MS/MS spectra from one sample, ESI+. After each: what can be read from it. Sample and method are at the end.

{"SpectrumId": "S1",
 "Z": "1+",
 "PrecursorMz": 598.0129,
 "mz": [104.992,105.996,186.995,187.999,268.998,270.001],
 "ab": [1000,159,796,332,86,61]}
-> No confident match or formula. Elutes at 15.4 min.

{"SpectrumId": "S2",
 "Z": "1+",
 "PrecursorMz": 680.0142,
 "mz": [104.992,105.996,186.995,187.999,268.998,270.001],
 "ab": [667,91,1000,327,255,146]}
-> Unknown. Elutes at 15.5 min.

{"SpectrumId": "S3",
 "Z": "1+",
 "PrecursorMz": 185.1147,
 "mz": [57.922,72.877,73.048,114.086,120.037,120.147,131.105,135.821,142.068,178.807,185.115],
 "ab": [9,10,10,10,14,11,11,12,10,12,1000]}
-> Unknown. Elutes at 15.5 min.

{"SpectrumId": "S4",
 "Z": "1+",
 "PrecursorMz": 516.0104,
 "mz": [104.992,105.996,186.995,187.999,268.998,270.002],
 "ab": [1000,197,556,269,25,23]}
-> No annotation. Elutes at 15.5 min.

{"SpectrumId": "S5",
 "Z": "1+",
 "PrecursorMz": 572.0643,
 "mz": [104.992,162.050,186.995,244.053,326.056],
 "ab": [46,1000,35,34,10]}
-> No confident match or formula. Elutes at 15.5 min.

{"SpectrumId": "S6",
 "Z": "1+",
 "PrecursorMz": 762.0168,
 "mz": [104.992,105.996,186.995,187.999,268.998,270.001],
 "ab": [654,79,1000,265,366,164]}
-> No confident match or formula. Elutes at 15.5 min.

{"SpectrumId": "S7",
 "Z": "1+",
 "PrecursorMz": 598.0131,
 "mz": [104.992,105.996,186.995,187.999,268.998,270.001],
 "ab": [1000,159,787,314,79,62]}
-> Unassigned. Elutes at 15.6 min.

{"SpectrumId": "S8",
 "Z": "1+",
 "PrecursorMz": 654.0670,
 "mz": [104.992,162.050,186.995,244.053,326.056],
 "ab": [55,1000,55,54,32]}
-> Not annotated. Elutes at 15.6 min.

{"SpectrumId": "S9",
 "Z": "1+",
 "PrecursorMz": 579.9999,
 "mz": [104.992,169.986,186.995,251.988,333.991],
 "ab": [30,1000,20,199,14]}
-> No confident match or formula. Elutes at 15.6 min.

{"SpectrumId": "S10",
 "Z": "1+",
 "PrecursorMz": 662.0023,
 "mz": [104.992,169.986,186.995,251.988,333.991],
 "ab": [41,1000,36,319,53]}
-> Unassigned. Elutes at 15.6 min.

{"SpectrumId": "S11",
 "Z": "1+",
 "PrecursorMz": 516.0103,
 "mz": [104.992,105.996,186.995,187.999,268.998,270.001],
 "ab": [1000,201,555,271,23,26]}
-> Not annotated. Elutes at 15.6 min.

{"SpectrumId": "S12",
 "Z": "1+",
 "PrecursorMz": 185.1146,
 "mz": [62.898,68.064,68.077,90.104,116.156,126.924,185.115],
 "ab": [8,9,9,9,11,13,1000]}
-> No annotation. Elutes at 15.7 min.

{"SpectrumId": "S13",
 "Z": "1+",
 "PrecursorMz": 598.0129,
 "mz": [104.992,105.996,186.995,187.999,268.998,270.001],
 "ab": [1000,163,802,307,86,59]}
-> Unassigned. Elutes at 15.7 min.

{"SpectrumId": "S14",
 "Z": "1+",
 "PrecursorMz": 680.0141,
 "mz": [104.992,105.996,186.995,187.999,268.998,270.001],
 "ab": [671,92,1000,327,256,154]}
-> No confident match or formula. Elutes at 15.7 min.

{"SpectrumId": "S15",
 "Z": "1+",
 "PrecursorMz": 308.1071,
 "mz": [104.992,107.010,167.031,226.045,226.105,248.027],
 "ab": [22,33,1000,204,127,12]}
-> No confident match or formula. Elutes at 15.7 min.

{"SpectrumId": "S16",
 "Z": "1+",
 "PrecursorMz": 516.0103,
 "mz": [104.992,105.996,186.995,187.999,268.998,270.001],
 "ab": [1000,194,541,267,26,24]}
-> Unassigned. Elutes at 15.8 min.

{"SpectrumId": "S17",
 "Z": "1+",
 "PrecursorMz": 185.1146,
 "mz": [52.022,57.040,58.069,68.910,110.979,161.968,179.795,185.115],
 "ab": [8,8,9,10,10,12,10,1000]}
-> Unassigned. Elutes at 15.8 min.

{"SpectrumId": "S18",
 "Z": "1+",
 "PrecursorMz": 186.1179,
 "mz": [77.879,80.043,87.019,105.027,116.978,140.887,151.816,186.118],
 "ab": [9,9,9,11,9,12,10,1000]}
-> No confident match or formula. Elutes at 15.8 min.

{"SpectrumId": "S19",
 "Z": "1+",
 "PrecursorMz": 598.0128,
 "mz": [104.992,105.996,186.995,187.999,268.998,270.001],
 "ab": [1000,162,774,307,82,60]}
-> No annotation. Elutes at 15.9 min.

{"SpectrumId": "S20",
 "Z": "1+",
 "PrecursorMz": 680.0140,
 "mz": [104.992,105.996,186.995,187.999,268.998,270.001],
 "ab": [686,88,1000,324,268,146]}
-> Unassigned. Elutes at 15.9 min.

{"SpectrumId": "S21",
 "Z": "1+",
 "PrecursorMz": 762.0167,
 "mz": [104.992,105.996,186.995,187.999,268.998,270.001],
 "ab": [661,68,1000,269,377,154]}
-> No annotation. Elutes at 15.9 min.

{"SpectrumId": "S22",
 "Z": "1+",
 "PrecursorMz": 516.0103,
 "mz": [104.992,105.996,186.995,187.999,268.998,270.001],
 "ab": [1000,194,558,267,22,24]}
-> No annotation. Elutes at 15.9 min.

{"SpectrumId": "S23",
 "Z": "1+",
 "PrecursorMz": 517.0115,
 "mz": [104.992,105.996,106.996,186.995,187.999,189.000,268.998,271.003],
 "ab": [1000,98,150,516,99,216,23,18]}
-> No annotation. Elutes at 15.9 min.

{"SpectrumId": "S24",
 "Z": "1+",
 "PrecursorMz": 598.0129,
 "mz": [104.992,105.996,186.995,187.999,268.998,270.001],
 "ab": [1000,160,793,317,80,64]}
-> Not annotated. Elutes at 16.0 min.

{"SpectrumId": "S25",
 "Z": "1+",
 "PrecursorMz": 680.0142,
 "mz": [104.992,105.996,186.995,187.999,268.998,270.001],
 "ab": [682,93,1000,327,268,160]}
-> Unknown. Elutes at 16.0 min.

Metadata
Organism or sample type: Mus musculus
Mass spectrometer: Thermo Exactive Plus Orbitrap
Material: bone marrow-derived macrophages
Treatment: LPS
Genotype: wild type
Method: HILIC, positive mode
Time: 9 h
This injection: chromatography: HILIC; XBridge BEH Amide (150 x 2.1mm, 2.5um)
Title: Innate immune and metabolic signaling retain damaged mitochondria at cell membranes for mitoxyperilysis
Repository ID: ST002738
